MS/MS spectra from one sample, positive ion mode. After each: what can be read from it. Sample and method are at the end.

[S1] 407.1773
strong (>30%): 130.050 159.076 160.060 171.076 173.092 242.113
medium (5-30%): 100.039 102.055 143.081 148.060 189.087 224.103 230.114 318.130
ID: Likely formula C15H26N4O9 ([M+H]+, ion C15H27N4O9+). (p = 0.96). It comes off at 0.8 min.
Fragment ions: 100.039 C4H6NO2+ | 102.055 C4H8NO2+ | 130.050 C5H8NO3+ | 143.081 C6H11N2O2+ | 148.060 C5H10NO4+ | 159.076 C6H11N2O3+ | 160.060 C6H10NO4+ | 171.076 C7H11N2O3+ | 173.092 C7H13N2O3+ | 189.087 C7H13N2O4+ | 224.103 C10H14N3O3+ | 230.114 C9H16N3O4+ | 242.113 C10H16N3O4+ | 318.130 C12H20N3O7+
Candidates for C15H26N4O9 [M+H]+, with the chance of each: CNC(=O)CN(CCN(CCN(CC(=O)O)CC(=O)O)CC(=O)O)CC(=O)O, p=11% | something else, p=89%

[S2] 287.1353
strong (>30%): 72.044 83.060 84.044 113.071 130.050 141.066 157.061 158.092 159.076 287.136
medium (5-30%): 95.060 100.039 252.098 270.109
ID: Likely formula C11H18N4O5 ([M+H]+, ion C11H19N4O5+). (p = 0.89). It comes off at 0.8 min.
Fragment ions: 72.044 C3H6NO+ | 83.060 C4H7N2+ | 84.044 C4H6NO+ | 95.060 C5H7N2+ | 100.039 C4H6NO2+ | 113.071 C5H9N2O+ | 130.050 C5H8NO3+ | 141.066 C6H9N2O2+ | 157.061 C6H9N2O3+ | 158.092 C6H12N3O2+ | 159.076 C6H11N2O3+ | 252.098 C11H14N3O4+ | 287.136 C11H19N4O5+ (precursor)

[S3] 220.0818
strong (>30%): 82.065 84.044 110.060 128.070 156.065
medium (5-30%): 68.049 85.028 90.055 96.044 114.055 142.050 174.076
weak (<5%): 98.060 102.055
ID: C8H13NO6, [M+H]+: CC(NC(CCC(=O)O)C(=O)O)C(=O)O or an isomer (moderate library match). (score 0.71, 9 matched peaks). It comes off at 0.8 min.
Fragment ions: 82.065 C5H8N+ | 84.044 C4H6NO+ | 85.028 C4H5O2+ | 90.055 C3H8NO2+ | 102.055 C4H8NO2+ | 110.060 C6H8NO+ | 114.055 C5H8NO2+ | 128.070 C6H10NO2+ | 142.050 C6H8NO3+ | 156.065 C7H10NO3+ | 174.076 C7H12NO4+

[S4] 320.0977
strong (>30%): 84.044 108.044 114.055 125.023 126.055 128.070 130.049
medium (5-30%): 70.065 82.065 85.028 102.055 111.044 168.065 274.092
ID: Composition C12H18NO9+; not identified further. (p = 0.97). It comes off at 0.9 min.
Fragment ions: 70.065 C4H8N+ | 82.065 C5H8N+ | 84.044 C4H6NO+ | 85.028 C4H5O2+ | 102.055 C4H8NO2+ | 108.044 C6H6NO+ | 111.044 C6H7O2+ | 114.055 C5H8NO2+ | 125.023 C6H5O3+ | 126.055 C6H8NO2+ | 128.070 C6H10NO2+ | 130.049 C5H8NO3+ | 168.065 C8H10NO3+ | 274.092 C11H16NO7+

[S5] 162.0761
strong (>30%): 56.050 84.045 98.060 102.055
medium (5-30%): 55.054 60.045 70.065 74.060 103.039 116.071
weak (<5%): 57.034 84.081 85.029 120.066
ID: Composition C6H12NO4+; not identified further. Class: Carboxylic acids and derivatives. (p = 1.00). It comes off at 0.9 min.
Fragment ions: 55.054 C4H7+ | 56.050 C3H6N+ | 60.045 C2H6NO+ | 70.065 C4H8N+ | 74.060 C3H8NO+ | 84.045 C4H6NO+ | 98.060 C5H8NO+ | 102.055 C4H8NO2+ | 103.039 C4H7O3+ | 116.071 C5H10NO2+

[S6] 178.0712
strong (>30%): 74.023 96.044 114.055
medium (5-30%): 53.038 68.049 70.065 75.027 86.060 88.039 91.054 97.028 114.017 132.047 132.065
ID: Composition C6H12NO5+; not identified further. (p = 1.00). It comes off at 0.9 min.
Fragment ions: 53.038 C4H5+ | 68.049 C4H6N+ | 70.065 C4H8N+ | 74.023 C2H4NO2+ | 86.060 C4H8NO+ | 88.039 C3H6NO2+ | 96.044 C5H6NO+ | 97.028 C5H5O2+ | 114.055 C5H8NO2+ | 132.065 C5H10NO3+

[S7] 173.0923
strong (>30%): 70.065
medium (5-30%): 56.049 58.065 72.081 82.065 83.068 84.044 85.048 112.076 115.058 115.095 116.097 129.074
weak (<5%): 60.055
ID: Likely formula C7H12N2O3 ([M+H]+, ion C7H13N2O3+). (p = 0.90). It comes off at 0.9 min.
Fragment ions: 56.049 C3H6N+ | 58.065 C3H8N+ | 70.065 C4H8N+ | 72.081 C4H10N+ | 82.065 C5H8N+ | 84.044 C4H6NO+ | 112.076 C6H10NO+

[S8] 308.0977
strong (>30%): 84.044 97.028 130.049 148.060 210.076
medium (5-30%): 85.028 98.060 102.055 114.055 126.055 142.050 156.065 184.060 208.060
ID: Composition C11H18NO9+; not identified further. Class: Carboxylic acids and derivatives. (p = 0.99). It comes off at 0.9 min.
Fragment ions: 84.044 C4H6NO+ | 85.028 C4H5O2+ | 97.028 C5H5O2+ | 98.060 C5H8NO+ | 102.055 C4H8NO2+ | 114.055 C5H8NO2+ | 126.055 C6H8NO2+ | 130.049 C5H8NO3+ | 142.050 C6H8NO3+ | 148.060 C5H10NO4+ | 156.065 C7H10NO3+ | 184.060 C8H10NO4+ | 208.060 C10H10NO4+ | 210.076 C10H12NO4+

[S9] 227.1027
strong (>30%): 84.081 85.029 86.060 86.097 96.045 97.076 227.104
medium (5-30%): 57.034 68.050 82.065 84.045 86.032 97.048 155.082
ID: Composition C10H15N2O4+; not identified further. (p = 0.99). It comes off at 0.9 min.
Fragment ions: 57.034 C3H5O+ | 68.050 C4H6N+ | 82.065 C5H8N+ | 84.045 C4H6NO+ | 84.081 C5H10N+ | 85.029 C4H5O2+ | 86.060 C4H8NO+ | 86.097 C5H12N+ | 96.045 C5H6NO+ | 97.076 C5H9N2+ | 227.104 C10H15N2O4+ (precursor)

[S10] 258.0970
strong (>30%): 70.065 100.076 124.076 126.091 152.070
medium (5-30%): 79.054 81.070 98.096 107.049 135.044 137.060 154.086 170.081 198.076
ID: Composition C11H16NO6+; not identified further. (p = 0.99). It comes off at 0.9 min.
Fragment ions: 70.065 C4H8N+ | 79.054 C6H7+ | 81.070 C6H9+ | 98.096 C6H12N+ | 100.076 C5H10NO+ | 107.049 C7H7O+ | 124.076 C7H10NO+ | 126.091 C7H12NO+ | 135.044 C8H7O2+ | 137.060 C8H9O2+ | 152.070 C8H10NO2+ | 154.086 C8H12NO2+ | 170.081 C8H12NO3+ | 198.076 C9H12NO4+

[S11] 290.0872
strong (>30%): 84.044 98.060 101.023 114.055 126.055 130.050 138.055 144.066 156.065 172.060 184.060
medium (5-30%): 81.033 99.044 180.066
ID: Composition C11H16NO8+; not identified further. (p = 0.97). It comes off at 0.9 min.
Fragment ions: 81.033 C5H5O+ | 84.044 C4H6NO+ | 98.060 C5H8NO+ | 99.044 C5H7O2+ | 101.023 C4H5O3+ | 114.055 C5H8NO2+ | 126.055 C6H8NO2+ | 130.050 C5H8NO3+ | 138.055 C7H8NO2+ | 144.066 C6H10NO3+ | 156.065 C7H10NO3+ | 172.060 C7H10NO4+ | 180.066 C9H10NO3+ | 184.060 C8H10NO4+

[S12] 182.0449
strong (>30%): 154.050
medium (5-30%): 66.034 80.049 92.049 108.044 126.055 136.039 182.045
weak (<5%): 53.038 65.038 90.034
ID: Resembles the [M+H-H2O]+ spectrum of 3-amino-4-hydroxybenzoic acid (Nc1cc(C(=O)O)ccc1O, m/z 136.0393); the precursor differs by +CH2O2. (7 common, 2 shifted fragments) Ion formula C8H8NO4+. The scaffold is a hypothesis. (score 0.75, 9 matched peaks). It comes off at 0.9 min.
Fragment ions: 53.038 C4H5+ | 65.038 C5H5+ | 80.049 C5H6N+ | 90.034 C6H4N+ | 92.049 C6H6N+ | 108.044 C6H6NO+ | 126.055 C6H8NO2+ | 136.039 C7H6NO2+ | 154.050 C7H8NO3+ | 182.045 C8H8NO4+ (precursor)

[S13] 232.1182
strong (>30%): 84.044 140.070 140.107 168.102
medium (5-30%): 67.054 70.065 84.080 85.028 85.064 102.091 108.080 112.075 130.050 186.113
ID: Likely formula C10H17NO5 ([M+H]+, ion C10H18NO5+). (p = 0.91). It comes off at 0.9 min.
Fragment ions: 67.054 C5H7+ | 70.065 C4H8N+ | 84.044 C4H6NO+ | 84.080 C5H10N+ | 85.028 C4H5O2+ | 85.064 C5H9O+ | 102.091 C5H12NO+ | 108.080 C7H10N+ | 112.075 C6H10NO+ | 130.050 C5H8NO3+ | 140.070 C7H10NO2+ | 140.107 C8H14NO+ | 168.102 C9H14NO2+ | 186.113 C9H16NO3+

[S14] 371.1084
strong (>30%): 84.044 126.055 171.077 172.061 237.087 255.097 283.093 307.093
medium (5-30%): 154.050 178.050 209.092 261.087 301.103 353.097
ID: Likely formula C15H18N2O9 ([M+H]+, ion C15H19N2O9+). (p = 0.87). It comes off at 0.9 min.
Fragment ions: 84.044 C4H6NO+ | 126.055 C6H8NO2+ | 154.050 C7H8NO3+ | 171.077 C7H11N2O3+ | 172.061 C7H10NO4+ | 178.050 C9H8NO3+ | 209.092 C10H13N2O3+ | 237.087 C11H13N2O4+ | 255.097 C11H15N2O5+ | 261.087 C13H13N2O4+ | 283.093 C12H15N2O6+ | 301.103 C12H17N2O7+ | 307.093 C14H15N2O6+ | 353.097 C15H17N2O8+

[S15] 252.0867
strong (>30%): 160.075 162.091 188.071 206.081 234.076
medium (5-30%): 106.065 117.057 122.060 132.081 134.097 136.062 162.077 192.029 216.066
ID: Likely formula C12H13NO5 ([M+H]+, ion C12H14NO5+). (p = 0.85). It comes off at 0.9 min.
Fragment ions: 106.065 C7H8N+ | 117.057 C8H7N+• | 122.060 C7H8NO+ | 132.081 C9H10N+ | 134.097 C9H12N+ | 160.075 C10H10NO+ | 162.091 C10H12NO+ | 188.071 C11H10NO2+ | 192.029 C9H6NO4+ | 206.081 C11H12NO3+ | 216.066 C12H10NO3+ | 234.076 C12H12NO4+

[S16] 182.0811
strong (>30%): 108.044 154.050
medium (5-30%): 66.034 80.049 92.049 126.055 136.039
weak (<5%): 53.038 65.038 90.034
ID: Likely formula C9H11NO3 ([M+H]+, ion C9H12NO3+). Class: Pyridines and derivatives. (p = 0.99). It comes off at 0.9 min.
Fragment ions: 53.038 C4H5+ | 66.034 C4H4N+ | 80.049 C5H6N+ | 92.049 C6H6N+ | 108.044 C6H6NO+ | 126.055 C6H8NO2+ | 136.039 C7H6NO2+ | 154.050 C7H8NO3+

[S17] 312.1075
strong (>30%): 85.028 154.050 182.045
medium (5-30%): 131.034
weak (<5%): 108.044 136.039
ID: Likely formula C14H17NO7 ([M+H]+, ion C14H18NO7+). (p = 0.71). It comes off at 0.9 min.
Fragment ions: 85.028 C4H5O2+ | 131.034 C5H7O4+ | 136.039 C7H6NO2+ | 154.050 C7H8NO3+ | 182.045 C8H8NO4+

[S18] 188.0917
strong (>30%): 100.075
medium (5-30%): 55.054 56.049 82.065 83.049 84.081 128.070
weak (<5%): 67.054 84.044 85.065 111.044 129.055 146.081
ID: Composition C8H14NO4+; not identified further. (p = 1.00). It comes off at 1.0 min.
Fragment ions: 55.054 C4H7+ | 56.049 C3H6N+ | 67.054 C5H7+ | 82.065 C5H8N+ | 83.049 C5H7O+ | 84.081 C5H10N+ | 100.075 C5H10NO+ | 128.070 C6H10NO2+

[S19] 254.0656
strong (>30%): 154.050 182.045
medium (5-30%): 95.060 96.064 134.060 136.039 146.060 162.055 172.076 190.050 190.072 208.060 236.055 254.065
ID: Composition C11H12NO6+; not identified further. (p = 0.95). It comes off at 1.1 min.
Fragment ions: 134.060 C8H8NO+ | 136.039 C7H6NO2+ | 146.060 C9H8NO+ | 154.050 C7H8NO3+ | 162.055 C9H8NO2+ | 182.045 C8H8NO4+ | 190.050 C10H8NO3+ | 208.060 C10H10NO4+ | 236.055 C11H10NO5+ | 254.065 C11H12NO6+ (precursor)

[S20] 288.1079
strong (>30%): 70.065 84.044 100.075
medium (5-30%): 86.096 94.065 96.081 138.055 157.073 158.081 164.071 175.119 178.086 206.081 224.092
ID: Likely formula C12H17NO7 ([M+H]+, ion C12H18NO7+). (p = 0.84). It comes off at 1.1 min.
Fragment ions: 70.065 C4H8N+ | 84.044 C4H6NO+ | 86.096 C5H12N+ | 94.065 C6H8N+ | 96.081 C6H10N+ | 100.075 C5H10NO+ | 138.055 C7H8NO2+ | 158.081 C7H12NO3+ | 164.071 C9H10NO2+ | 178.086 C10H12NO2+ | 206.081 C11H12NO3+ | 224.092 C11H14NO4+

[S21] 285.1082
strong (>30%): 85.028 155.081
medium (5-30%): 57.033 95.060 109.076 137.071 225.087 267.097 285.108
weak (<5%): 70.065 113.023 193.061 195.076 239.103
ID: Composition C12H17N2O6+; not identified further. Class: Carboxylic acids and derivatives. (p = 0.99). It comes off at 1.1 min.
Fragment ions: 57.033 C3H5O+ | 85.028 C4H5O2+ | 95.060 C5H7N2+ | 109.076 C6H9N2+ | 137.071 C7H9N2O+ | 155.081 C7H11N2O2+ | 225.087 C10H13N2O4+ | 239.103 C11H15N2O4+ | 267.097 C12H15N2O5+ | 285.108 C12H17N2O6+ (precursor)

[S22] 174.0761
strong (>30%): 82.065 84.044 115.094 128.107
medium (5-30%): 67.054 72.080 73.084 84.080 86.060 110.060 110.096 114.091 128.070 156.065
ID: Composition C7H12NO4+; not identified further. (p = 1.00). It comes off at 1.1 min.
Fragment ions: 67.054 C5H7+ | 72.080 C4H10N+ | 82.065 C5H8N+ | 84.044 C4H6NO+ | 84.080 C5H10N+ | 86.060 C4H8NO+ | 110.060 C6H8NO+ | 128.070 C6H10NO2+ | 156.065 C7H10NO3+
Candidates, with the chance of each: 2-(ethenylamino)pentanedioic acid, C=CNC(CCC(=O)O)C(=O)O as [M+H]+, p=6% | 2-(1-hydroxyethylamino)pentanedioic acid, CC(O)NC(CCC(=O)O)C(=O)O as [M+H-H2O]+, p=4% | something else, p=90%

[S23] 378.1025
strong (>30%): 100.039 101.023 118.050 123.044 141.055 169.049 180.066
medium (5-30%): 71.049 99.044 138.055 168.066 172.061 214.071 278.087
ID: Ion formula probably C14H20NO11+. (p = 0.59). It comes off at 1.1 min.
Fragment ions: 71.049 C4H7O+ | 99.044 C5H7O2+ | 100.039 C4H6NO2+ | 101.023 C4H5O3+ | 118.050 C4H8NO3+ | 123.044 C7H7O2+ | 138.055 C7H8NO2+ | 141.055 C7H9O3+ | 168.066 C8H10NO3+ | 169.049 C8H9O4+ | 172.061 C7H10NO4+ | 180.066 C9H10NO3+ | 214.071 C9H12NO5+ | 278.087 C10H16NO8+

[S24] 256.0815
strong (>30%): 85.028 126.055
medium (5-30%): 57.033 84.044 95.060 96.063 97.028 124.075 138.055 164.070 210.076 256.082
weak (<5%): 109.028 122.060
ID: Composition C11H14NO6+; not identified further. (p = 0.99). It comes off at 1.2 min.
Fragment ions: 57.033 C3H5O+ | 84.044 C4H6NO+ | 85.028 C4H5O2+ | 97.028 C5H5O2+ | 109.028 C6H5O2+ | 122.060 C7H8NO+ | 124.075 C7H10NO+ | 126.055 C6H8NO2+ | 138.055 C7H8NO2+ | 164.070 C9H10NO2+ | 210.076 C10H12NO4+ | 256.082 C11H14NO6+ (precursor)

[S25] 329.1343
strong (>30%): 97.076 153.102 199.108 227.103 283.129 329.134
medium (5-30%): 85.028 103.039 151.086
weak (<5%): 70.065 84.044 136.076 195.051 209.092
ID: Composition C14H21N2O7+; not identified further. (p = 0.98). It comes off at 1.2 min.
Fragment ions: 70.065 C4H8N+ | 84.044 C4H6NO+ | 85.028 C4H5O2+ | 97.076 C5H9N2+ | 103.039 C4H7O3+ | 136.076 C8H10NO+ | 151.086 C8H11N2O+ | 153.102 C8H13N2O+ | 199.108 C9H15N2O3+ | 209.092 C10H13N2O3+ | 227.103 C10H15N2O4+ | 283.129 C13H19N2O5+ | 329.134 C14H21N2O7+ (precursor)

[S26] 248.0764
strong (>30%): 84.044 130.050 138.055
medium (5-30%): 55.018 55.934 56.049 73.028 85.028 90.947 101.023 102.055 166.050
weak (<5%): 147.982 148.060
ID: Likely formula C9H13NO7 ([M+H]+, ion C9H14NO7+). (p = 0.98). It comes off at 1.2 min.
Fragment ions: 55.018 C3H3O+ | 56.049 C3H6N+ | 73.028 C3H5O2+ | 84.044 C4H6NO+ | 85.028 C4H5O2+ | 101.023 C4H5O3+ | 102.055 C4H8NO2+ | 130.050 C5H8NO3+ | 138.055 C7H8NO2+ | 148.060 C5H10NO4+ | 166.050 C8H8NO3+
Candidates for C9H13NO7 [M+H]+, with the chance of each: N(2)-Succinylglutamate, O=C(O)CCC(=O)NC(CCC(=O)O)C(=O)O, p=49% | something else, p=51%

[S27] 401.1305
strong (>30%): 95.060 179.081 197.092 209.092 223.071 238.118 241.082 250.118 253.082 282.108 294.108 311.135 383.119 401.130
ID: Precursor ion composition C15H21N4O9+; no structure assigned. It comes off at 1.2 min.
Fragment ions: 95.060 C5H7N2+ | 179.081 C9H11N2O2+ | 197.092 C9H13N2O3+ | 209.092 C10H13N2O3+ | 223.071 C10H11N2O4+ | 238.118 C11H16N3O3+ | 241.082 C10H13N2O5+ | 250.118 C12H16N3O3+ | 253.082 C11H13N2O5+ | 282.108 C12H16N3O5+ | 294.108 C13H16N3O5+ | 311.135 C13H19N4O5+ | 383.119 C15H19N4O8+ | 401.130 C15H21N4O9+ (precursor)

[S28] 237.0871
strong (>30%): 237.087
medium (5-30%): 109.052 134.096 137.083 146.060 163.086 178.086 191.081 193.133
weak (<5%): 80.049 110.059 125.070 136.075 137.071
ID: Likely formula C11H12N2O4 ([M+H]+, ion C11H13N2O4+). Class: Carboxylic acids and derivatives. (p = 0.84). It comes off at 1.2 min.
Fragment ions: 80.049 C5H6N+ | 109.052 C6H7NO+• | 110.059 C6H8NO+ | 125.070 C6H9N2O+ | 134.096 C9H12N+ | 136.075 C8H10NO+ | 137.071 C7H9N2O+ | 137.083 C8H11NO+• | 146.060 C9H8NO+ | 163.086 C9H11N2O+ | 178.086 C10H12NO2+ | 191.081 C10H11N2O2+ | 237.087 C11H13N2O4+ (precursor)

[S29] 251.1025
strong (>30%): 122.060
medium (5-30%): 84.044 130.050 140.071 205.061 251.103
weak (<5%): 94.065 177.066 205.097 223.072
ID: Composition C12H15N2O4+; not identified further. (p = 1.00). It comes off at 1.2 min.
Fragment ions: 84.044 C4H6NO+ | 122.060 C7H8NO+ | 130.050 C5H8NO3+ | 140.071 C7H10NO2+ | 205.061 C10H9N2O3+ | 251.103 C12H15N2O4+ (precursor)

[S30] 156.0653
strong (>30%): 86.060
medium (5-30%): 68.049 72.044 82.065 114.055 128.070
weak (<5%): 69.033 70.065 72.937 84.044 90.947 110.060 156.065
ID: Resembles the [M+H-H2O]+ spectrum of 5-aminolevulinic acid (NCC(=O)CCC(=O)O, m/z 114.0550); the precursor differs by +C2H2O. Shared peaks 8, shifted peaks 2. That gives C7H10NO3+. Likely change: an acetyl group added. Treat the relationship as a lead only. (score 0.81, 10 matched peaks). It comes off at 1.3 min.
Fragment ions: 68.049 C4H6N+ | 69.033 C4H5O+ | 72.044 C3H6NO+ | 84.044 C4H6NO+ | 86.060 C4H8NO+ | 110.060 C6H8NO+ | 114.055 C5H8NO2+ | 128.070 C6H10NO2+ | 156.065 C7H10NO3+ (precursor)

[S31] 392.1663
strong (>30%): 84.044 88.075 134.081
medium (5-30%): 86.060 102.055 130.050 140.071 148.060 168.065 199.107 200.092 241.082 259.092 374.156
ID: Likely formula C15H25N3O9 ([M+H]+, ion C15H26N3O9+). (p = 1.00). It comes off at 1.3 min.
Fragment ions: 84.044 C4H6NO+ | 86.060 C4H8NO+ | 88.075 C4H10NO+ | 102.055 C4H8NO2+ | 130.050 C5H8NO3+ | 134.081 C5H12NO3+ | 140.071 C7H10NO2+ | 148.060 C5H10NO4+ | 168.065 C8H10NO3+ | 199.107 C9H15N2O3+ | 200.092 C9H14NO4+ | 241.082 C10H13N2O5+ | 259.092 C10H15N2O6+ | 374.156 C15H24N3O8+

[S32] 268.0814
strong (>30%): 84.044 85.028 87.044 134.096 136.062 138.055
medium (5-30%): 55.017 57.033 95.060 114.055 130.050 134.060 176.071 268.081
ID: Composition C12H14NO6+; not identified further. (p = 0.91). It comes off at 1.3 min.
Fragment ions: 55.017 C3H3O+ | 57.033 C3H5O+ | 84.044 C4H6NO+ | 85.028 C4H5O2+ | 87.044 C4H7O2+ | 114.055 C5H8NO2+ | 130.050 C5H8NO3+ | 134.060 C8H8NO+ | 134.096 C9H12N+ | 138.055 C7H8NO2+ | 176.071 C10H10NO2+ | 268.081 C12H14NO6+ (precursor)

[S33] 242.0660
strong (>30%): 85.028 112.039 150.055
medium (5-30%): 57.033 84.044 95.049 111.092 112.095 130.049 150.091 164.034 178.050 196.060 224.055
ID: Likely formula C10H11NO6 ([M+H]+, ion C10H12NO6+). (p = 0.84). It comes off at 1.3 min.
Fragment ions: 57.033 C3H5O+ | 84.044 C4H6NO+ | 85.028 C4H5O2+ | 95.049 C6H7O+ | 112.039 C5H6NO2+ | 130.049 C5H8NO3+ | 150.055 C8H8NO2+ | 164.034 C8H6NO3+ | 178.050 C9H8NO3+ | 196.060 C9H10NO4+ | 224.055 C10H10NO5+
Candidates for C10H11NO6 [M+H]+, with the chance of each: 2-(3-methyl-2,5-dioxopyrrol-1-yl)pentanedioic acid, CC1=CC(=O)N(C(CCC(=O)O)C(=O)O)C1=O, p=44% | O=C1C=CN(C2OC(CO)C(O)C2=O)C(=O)C1 (in silico), p=4% | something else, p=52%

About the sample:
Species: Amycolatopsis japonicum
Mass spectrometer: Orbitrap ID-X
Preparation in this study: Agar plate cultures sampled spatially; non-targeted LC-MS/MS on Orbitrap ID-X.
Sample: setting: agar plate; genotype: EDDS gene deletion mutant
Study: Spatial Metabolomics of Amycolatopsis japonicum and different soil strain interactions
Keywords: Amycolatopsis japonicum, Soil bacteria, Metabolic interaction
